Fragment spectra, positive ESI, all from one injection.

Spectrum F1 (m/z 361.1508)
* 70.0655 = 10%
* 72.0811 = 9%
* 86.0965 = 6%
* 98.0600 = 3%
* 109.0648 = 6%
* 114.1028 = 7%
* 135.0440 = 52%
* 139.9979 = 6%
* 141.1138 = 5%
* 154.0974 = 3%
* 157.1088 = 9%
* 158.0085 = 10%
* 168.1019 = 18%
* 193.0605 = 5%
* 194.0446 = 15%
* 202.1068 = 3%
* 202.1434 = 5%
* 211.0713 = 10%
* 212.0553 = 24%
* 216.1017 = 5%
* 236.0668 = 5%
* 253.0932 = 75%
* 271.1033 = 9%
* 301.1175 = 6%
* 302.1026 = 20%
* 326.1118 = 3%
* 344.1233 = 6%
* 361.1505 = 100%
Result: Ion C17H21N4O5+, likely [M+H]+ of C17H20N4O5; structure open. Elutes at 2.6 min.
Annotated peaks: 361.1505 = precursor; 344.1233 = C17H18N3O5+ loss of NH3; 302.1026 = C16H16NO5+ loss of CH5N3; 301.1175 = C16H17N2O4+ loss of CH4N2O; 271.1033 = C10H15N4O5+ loss of C7H6; 253.0932 = C10H13N4O4+; 236.0668 = C10H10N3O4+; 216.1017 = C13H14NO2+; 212.0553 = C9H10NO5+; 211.0713 = C9H11N2O4+; 202.1068 = C9H16NO4+; 194.0446 = C9H8NO4+; 193.0605 = C9H9N2O3+; 168.1019 = C9H14NO2+; 158.0085 = C5H4NO5+; 157.1088 = C6H13N4O+; 154.0974 = C7H12N3O+; 141.1138 = C6H13N4+; 135.0440 = C8H7O2+; 114.1028 = C5H12N3+; 109.0648 = C7H9O+; 98.0600 = C5H8NO+; 86.0965 = C5H12N+; 72.0811 = C4H10N+; 70.0655 = C4H8N+

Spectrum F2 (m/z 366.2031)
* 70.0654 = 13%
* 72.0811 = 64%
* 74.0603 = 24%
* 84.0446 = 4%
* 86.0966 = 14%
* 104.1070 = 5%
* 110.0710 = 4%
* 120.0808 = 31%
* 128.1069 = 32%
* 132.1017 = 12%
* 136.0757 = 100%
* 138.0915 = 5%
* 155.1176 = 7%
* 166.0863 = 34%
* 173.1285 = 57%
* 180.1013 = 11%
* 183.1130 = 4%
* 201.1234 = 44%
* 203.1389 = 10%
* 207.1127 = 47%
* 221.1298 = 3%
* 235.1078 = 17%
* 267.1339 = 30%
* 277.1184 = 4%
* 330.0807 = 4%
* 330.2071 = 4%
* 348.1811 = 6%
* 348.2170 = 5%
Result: Ion C18H28N3O5+, likely [M+H]+ of C18H27N3O5; structure open. Elutes at 2.6 min.
Annotated peaks: 267.1339 = C13H19N2O4+ loss of C5H9NO; 235.1078 = C12H15N2O3+; 207.1127 = C11H15N2O2+; 203.1389 = C9H19N2O3+; 201.1234 = C9H17N2O3+; 180.1013 = C10H14NO2+; 173.1285 = C8H17N2O2+; 166.0863 = C9H12NO2+; 155.1176 = C8H15N2O+; 138.0915 = C8H12NO+; 136.0757 = C8H10NO+; 132.1017 = C6H14NO2+; 128.1069 = C7H14NO+; 120.0808 = C8H10N+; 104.1070 = C5H14NO+; 86.0966 = C5H12N+; 84.0446 = C4H6NO+; 74.0603 = C3H8NO+; 72.0811 = C4H10N+; 70.0654 = C4H8N+
Chance of each structure for C18H27N3O5 [M+H]+: Val-Thr-Phe, CC(C)C(N)C(=O)NC(C(=O)NC(Cc1ccccc1)C(=O)O)C(C)O (48%); Thr-Val-Phe, CC(C)C(NC(=O)C(N)C(C)O)C(=O)NC(Cc1ccccc1)C(=O)O (4%); other (48%)

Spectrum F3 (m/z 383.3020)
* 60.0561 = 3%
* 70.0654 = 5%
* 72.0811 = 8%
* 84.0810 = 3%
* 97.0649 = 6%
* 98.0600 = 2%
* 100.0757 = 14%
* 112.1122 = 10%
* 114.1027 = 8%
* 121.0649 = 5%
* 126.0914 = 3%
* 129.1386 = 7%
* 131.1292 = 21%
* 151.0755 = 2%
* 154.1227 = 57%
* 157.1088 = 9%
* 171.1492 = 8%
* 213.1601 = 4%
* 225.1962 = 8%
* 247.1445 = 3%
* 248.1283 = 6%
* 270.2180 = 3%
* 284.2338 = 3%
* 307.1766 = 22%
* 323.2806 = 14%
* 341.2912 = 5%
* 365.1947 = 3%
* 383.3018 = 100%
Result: Ion C20H39N4O3+, likely [M+H]+ of C20H38N4O3; structure open. Elutes at 2.6 min.
Annotated peaks: 383.3018 = precursor; 341.2912 = C18H37N4O2+ loss of C2H2O; 323.2806 = C18H35N4O+ loss of C2H4O2; 284.2338 = C15H30N3O2+ loss of C5H9NO; 270.2180 = C14H28N3O2+; 225.1962 = C13H25N2O+; 213.1601 = C11H21N2O2+; 171.1492 = C9H19N2O+; 157.1088 = C6H13N4O+; 154.1227 = C9H16NO+; 131.1292 = C5H15N4+; 129.1386 = C7H17N2+; 126.0914 = C7H12NO+; 121.0649 = C8H9O+; 114.1027 = C5H12N3+; 112.1122 = C7H14N+; 100.0757 = C5H10NO+; 98.0600 = C5H8NO+; 97.0649 = C6H9O+; 84.0810 = C5H10N+; 72.0811 = C4H10N+; 70.0654 = C4H8N+

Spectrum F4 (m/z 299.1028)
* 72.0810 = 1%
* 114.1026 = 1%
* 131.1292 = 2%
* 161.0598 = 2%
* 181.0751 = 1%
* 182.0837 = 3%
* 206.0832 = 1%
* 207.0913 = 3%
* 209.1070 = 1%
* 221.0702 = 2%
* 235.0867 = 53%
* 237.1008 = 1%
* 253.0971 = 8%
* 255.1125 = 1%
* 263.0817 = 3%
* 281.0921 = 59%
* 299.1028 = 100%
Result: Ion C16H15N2O4+, likely [M+H]+ of C16H14N2O4; structure open. Elutes at 2.7 min.
Annotated peaks: 299.1028 = precursor; 281.0921 = C16H13N2O3+ loss of H2O; 263.0817 = C16H11N2O2+ loss of 2 H2O; 253.0971 = C15H13N2O2+ loss of CH2O2; 235.0867 = C15H11N2O+ loss of CH2O2 + H2O; 207.0913 = C14H11N2+ loss of C2H4O4
Chance of each structure for C16H14N2O4 [M+H]+: amlexanox, CC(C)c1ccc2oc3nc(N)c(C(=O)O)cc3c(=O)c2c1 (30%); Nybomycin, Cc1cc(=O)n2c3c(c4c(cc13)c(CO)cc(=O)n4C)OC2 (6%); 1,4-bis(hydroxymethylamino)anthracene-9,10-dione, O=C1c2ccccc2C(=O)c2c(NCO)ccc(NCO)c21 (4%); other (60%)

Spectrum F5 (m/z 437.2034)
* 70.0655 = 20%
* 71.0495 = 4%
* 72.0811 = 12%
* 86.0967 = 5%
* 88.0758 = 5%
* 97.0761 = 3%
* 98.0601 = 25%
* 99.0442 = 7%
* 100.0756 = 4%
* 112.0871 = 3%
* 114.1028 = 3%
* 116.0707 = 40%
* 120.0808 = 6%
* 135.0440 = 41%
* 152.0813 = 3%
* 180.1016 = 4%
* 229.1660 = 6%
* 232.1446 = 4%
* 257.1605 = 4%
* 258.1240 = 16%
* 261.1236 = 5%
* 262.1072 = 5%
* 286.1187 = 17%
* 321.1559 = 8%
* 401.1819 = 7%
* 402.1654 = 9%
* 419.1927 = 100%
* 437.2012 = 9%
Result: Ion C20H29N4O7+, likely [M+H]+ of C20H28N4O7; structure open. Elutes at 2.7 min.
Annotated peaks: 437.2012 = precursor; 419.1927 = C20H27N4O6+ loss of H2O; 402.1654 = C20H24N3O6+ loss of H2O + NH3; 401.1819 = C20H25N4O5+ loss of 2 H2O; 321.1559 = C15H21N4O4+; 286.1187 = C15H16N3O3+; 262.1072 = C14H16NO4+; 261.1236 = C14H17N2O3+; 258.1240 = C14H16N3O2+; 229.1660 = C10H21N4O2+; 180.1016 = C10H14NO2+; 135.0440 = C8H7O2+; 120.0808 = C8H10N+; 116.0707 = C5H10NO2+; 99.0442 = C5H7O2+; 98.0601 = C5H8NO+; 88.0758 = C4H10NO+; 86.0967 = C5H12N+; 72.0811 = C4H10N+; 70.0655 = C4H8N+

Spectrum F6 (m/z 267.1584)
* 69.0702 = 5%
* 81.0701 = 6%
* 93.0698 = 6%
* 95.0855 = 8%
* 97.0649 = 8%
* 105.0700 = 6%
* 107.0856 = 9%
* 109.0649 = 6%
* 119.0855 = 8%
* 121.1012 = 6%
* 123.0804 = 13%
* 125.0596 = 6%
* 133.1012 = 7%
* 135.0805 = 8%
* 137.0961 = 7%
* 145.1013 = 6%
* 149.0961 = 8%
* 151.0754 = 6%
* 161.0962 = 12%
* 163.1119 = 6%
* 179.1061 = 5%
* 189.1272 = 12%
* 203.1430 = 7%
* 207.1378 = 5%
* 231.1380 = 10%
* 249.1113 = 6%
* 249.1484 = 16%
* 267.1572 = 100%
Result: Unknown. Elutes at 2.7 min.

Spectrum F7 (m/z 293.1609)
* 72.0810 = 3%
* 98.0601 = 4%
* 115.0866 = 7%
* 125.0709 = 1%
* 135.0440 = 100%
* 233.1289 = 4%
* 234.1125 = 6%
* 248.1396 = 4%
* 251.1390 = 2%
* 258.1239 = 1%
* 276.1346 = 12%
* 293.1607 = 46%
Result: Ion C14H21N4O3+, likely [M+H]+ of C14H20N4O3; structure open. Elutes at 2.8 min.
Annotated peaks: 293.1607 = precursor; 276.1346 = C14H18N3O3+ loss of NH3; 234.1125 = C13H16NO3+ loss of CH5N3; 135.0440 = C8H7O2+; 115.0866 = C5H11N2O+; 98.0601 = C5H8NO+
Chance of each structure for C14H20N4O3 [M+H]+: COc1ccc(C(=O)C(=O)NCCCCNC(=N)N)cc1 (in silico) (24%); other (76%)

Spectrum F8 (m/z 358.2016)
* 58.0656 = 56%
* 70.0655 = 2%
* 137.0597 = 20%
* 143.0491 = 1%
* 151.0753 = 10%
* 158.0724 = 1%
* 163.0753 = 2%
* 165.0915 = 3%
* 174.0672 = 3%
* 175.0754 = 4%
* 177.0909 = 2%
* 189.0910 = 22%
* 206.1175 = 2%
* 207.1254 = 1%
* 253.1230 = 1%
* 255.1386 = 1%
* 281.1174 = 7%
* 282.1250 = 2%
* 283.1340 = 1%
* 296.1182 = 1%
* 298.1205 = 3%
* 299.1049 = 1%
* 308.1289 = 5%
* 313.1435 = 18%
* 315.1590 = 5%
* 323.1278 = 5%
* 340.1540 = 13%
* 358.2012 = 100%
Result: Ion C21H28NO4+, likely [M]+ of C21H28NO4; structure open. Class: Isoquinolines and derivatives. Elutes at 2.8 min.
Annotated peaks: 358.2012 = precursor; 315.1590 = C19H23O4+ loss of C2H5N; 313.1435 = C19H21O4+ loss of C2H7N; 281.1174 = C18H17O3+ loss of C3H11NO; 189.0910 = C12H13O2+; 175.0754 = C11H11O2+; 165.0915 = C10H13O2+; 151.0753 = C9H11O2+; 137.0597 = C8H9O2+; 58.0656 = C3H8N+
Chance of each structure for C21H28NO4 [M]+: COc1ccc(CC2c3cc(OC)c(OC)cc3CC[N+]2(C)C)cc1O (28%); COc1cc(CC2c3cc(OC)c(OC)cc3CC[N+]2(C)C)ccc1O (in silico) (7%); other (65%)

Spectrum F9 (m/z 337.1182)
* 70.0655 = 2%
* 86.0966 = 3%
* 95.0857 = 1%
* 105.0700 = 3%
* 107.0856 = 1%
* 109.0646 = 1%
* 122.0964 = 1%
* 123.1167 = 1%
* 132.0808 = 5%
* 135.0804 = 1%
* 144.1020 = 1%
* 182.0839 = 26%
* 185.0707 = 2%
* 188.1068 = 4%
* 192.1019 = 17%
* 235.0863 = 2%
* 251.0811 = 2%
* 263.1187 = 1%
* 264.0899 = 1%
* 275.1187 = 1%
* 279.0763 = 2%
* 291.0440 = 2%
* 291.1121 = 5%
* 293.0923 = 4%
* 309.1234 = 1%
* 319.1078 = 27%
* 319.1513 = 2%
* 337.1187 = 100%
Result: Ion C19H17N2O4+, likely [M+H]+ of C19H16N2O4; structure open. Elutes at 2.9 min.
Annotated peaks: 337.1187 = precursor; 319.1078 = C19H15N2O3+ loss of H2O; 309.1234 = C18H17N2O3+ loss of CO; 293.0923 = C17H13N2O3+ loss of C2H4O; 291.1121 = C18H15N2O2+ loss of CH2O2; 279.0763 = C16H11N2O3+ loss of C3H6O; 275.1187 = C18H15N2O+ loss of CH2O3; 263.1187 = C17H15N2O+ loss of C2H2O3; 251.0811 = C15H11N2O2+ loss of C4H6O2; 235.0863 = C15H11N2O+; 185.0707 = C11H9N2O+; 182.0839 = C12H10N2+•; 135.0804 = C9H11O+; 132.0808 = C9H10N+; 109.0646 = C7H9O+; 107.0856 = C8H11+; 105.0700 = C8H9+; 95.0857 = C7H11+; 70.0655 = C4H8N+
Chance of each structure for C19H16N2O4 [M+H]+: CC1OC=c2cc3n(c(=O)c2=C1O)CC(O)c1c-3[nH]c2ccccc12 (in silico) (12%); CCC1(O)C(=O)OCc2c1cc1n(c2=O)Cc2c-1[nH]c1ccccc21 (4%); other (84%)

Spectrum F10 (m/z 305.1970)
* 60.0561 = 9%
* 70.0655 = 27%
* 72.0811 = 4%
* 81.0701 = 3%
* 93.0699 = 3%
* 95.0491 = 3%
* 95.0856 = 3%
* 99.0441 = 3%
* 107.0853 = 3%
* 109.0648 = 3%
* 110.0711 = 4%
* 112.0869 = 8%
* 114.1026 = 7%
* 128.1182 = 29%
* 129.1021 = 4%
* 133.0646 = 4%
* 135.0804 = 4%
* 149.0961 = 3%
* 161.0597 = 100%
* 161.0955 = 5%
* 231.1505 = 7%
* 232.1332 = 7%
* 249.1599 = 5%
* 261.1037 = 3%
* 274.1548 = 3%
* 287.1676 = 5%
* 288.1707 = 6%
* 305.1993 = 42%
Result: Best ion formula, uncertain: C16H25N4O2+. Elutes at 2.9 min.
Annotated peaks: 305.1993 = precursor; 288.1707 = C16H22N3O2+ loss of NH3; 249.1599 = C14H21N2O2+ loss of C2H4N2; 232.1332 = C14H18NO2+ loss of C2H7N3; 161.0955 = C11H13O+; 161.0597 = C10H9O2+; 135.0804 = C9H11O+; 133.0646 = C9H9O+; 128.1182 = C6H14N3+; 114.1026 = C5H12N3+; 112.0869 = C5H10N3+; 110.0711 = C5H8N3+; 70.0655 = C4H8N+

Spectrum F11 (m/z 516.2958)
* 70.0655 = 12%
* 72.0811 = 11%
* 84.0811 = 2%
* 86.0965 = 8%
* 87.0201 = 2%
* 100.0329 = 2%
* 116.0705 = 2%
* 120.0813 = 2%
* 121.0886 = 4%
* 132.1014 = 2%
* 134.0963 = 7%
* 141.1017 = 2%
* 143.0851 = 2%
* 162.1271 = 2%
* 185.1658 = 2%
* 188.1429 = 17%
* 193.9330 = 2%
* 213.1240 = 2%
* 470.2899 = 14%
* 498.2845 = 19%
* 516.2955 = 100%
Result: Best ion formula, uncertain: C29H42NO7+. Elutes at 2.9 min.
Annotated peaks: 516.2955 = precursor; 498.2845 = C29H40NO6+ loss of H2O; 470.2899 = C28H40NO5+ loss of CH2O2; 188.1429 = C13H18N+; 162.1271 = C11H16N+; 143.0851 = C11H11+; 134.0963 = C9H12N+; 132.1014 = C6H14NO2+; 120.0813 = C8H10N+; 116.0705 = C5H10NO2+; 86.0965 = C5H12N+; 84.0811 = C5H10N+; 72.0811 = C4H10N+; 70.0655 = C4H8N+
Chance of each structure for C29H41NO7 [M+H]+: CCC(C)C(C(=O)O)N1Cc2c(cc(O)c3c2OC2(C3)C(C)CCC3C(C)(C)C(O)C(O)CC32C)C1=O (39%); other (61%)

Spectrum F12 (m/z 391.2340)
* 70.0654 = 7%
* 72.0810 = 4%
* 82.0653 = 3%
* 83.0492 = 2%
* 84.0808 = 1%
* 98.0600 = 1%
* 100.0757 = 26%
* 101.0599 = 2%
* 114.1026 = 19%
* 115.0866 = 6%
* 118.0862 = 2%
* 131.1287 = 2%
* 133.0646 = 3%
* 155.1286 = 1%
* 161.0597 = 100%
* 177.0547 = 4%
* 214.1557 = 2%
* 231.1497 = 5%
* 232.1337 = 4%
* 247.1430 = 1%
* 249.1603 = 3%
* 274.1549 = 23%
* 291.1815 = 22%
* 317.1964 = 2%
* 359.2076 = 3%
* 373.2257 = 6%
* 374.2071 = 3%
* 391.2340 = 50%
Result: Ion C20H31N4O4+, likely [M+H]+ of C20H30N4O4; structure open. Elutes at 2.9 min.
Annotated peaks: 391.2340 = precursor; 291.1815 = C15H23N4O2+; 274.1549 = C15H20N3O2+; 232.1337 = C14H18NO2+; 231.1497 = C14H19N2O+; 161.0597 = C10H9O2+; 115.0866 = C5H11N2O+; 114.1026 = C5H12N3+; 100.0757 = C5H10NO+; 72.0810 = C4H10N+; 70.0654 = C4H8N+
Chance of each structure for C20H30N4O4 [M+H]+: COc1ccc(C=CC(=O)NCCCCNC(=N)NCC2OC2(C)CO)cc1 (in silico) (15%); other (85%)

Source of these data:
Source given for the study: environmental samples
Instrument: Q Exactive
Preparation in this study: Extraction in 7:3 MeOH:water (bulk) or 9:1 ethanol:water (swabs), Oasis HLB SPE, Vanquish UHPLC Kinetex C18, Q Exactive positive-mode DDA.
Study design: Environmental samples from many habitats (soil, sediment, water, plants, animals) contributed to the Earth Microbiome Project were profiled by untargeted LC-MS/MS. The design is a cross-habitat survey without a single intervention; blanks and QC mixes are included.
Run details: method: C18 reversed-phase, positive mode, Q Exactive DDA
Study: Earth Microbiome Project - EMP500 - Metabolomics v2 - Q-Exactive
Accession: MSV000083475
